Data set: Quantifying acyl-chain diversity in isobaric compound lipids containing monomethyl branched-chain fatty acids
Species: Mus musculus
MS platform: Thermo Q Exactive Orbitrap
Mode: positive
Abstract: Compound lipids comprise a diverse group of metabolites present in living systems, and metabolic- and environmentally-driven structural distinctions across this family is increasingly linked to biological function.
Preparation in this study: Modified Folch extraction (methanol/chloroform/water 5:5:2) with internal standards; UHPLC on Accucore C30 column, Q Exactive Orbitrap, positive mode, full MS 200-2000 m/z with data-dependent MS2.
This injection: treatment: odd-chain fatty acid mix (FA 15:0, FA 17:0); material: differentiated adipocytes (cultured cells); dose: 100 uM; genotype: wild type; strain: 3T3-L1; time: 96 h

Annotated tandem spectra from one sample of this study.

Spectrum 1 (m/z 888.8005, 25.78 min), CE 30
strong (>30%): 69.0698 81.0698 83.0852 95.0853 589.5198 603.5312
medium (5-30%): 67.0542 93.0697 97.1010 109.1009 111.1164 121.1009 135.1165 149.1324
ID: Lipid: TG 53:3 (C56H102O6, [M+NH4]+).

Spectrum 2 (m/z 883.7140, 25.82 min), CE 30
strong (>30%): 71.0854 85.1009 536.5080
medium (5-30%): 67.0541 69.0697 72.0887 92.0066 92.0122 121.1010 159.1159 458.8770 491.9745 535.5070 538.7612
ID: Tentative composition C54H100KO6+.

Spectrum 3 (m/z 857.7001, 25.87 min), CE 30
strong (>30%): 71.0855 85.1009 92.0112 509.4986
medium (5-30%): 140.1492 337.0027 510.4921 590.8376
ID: Tentative composition C52H98KO6+.

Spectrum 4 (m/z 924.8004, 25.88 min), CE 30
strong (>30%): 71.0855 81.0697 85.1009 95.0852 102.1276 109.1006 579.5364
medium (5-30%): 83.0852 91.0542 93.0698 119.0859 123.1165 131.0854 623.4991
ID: Composition C59H106NO6+; not identified further. Likely class: Glycerolipids. Estimated probability 1.00.

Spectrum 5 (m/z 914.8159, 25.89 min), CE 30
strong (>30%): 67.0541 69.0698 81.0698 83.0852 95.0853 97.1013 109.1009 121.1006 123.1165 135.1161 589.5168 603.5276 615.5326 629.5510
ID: Tentative composition C58H108NO6+.

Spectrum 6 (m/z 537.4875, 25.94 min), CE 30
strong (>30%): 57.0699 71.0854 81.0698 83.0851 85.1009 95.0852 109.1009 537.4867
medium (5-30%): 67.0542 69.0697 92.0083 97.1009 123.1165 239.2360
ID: Composition C34H65O4+; not identified further. Likely class: Glycerolipids. Estimated probability 1.00.

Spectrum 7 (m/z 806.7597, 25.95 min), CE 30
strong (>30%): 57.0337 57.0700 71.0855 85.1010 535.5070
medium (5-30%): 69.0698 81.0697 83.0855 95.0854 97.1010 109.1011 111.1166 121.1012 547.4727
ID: C51H100NO5+; most likely C51H96O5 as [M+NH4]+. No structure assigned. Likely class: Glycerolipids. Estimated probability 0.92.

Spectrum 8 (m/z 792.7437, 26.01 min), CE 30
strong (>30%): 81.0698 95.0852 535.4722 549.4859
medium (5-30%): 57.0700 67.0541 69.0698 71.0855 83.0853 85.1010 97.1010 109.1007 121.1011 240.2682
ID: Composition C50H98NO5+; not identified further. Likely class: Glycerolipids. Estimated probability 0.96.
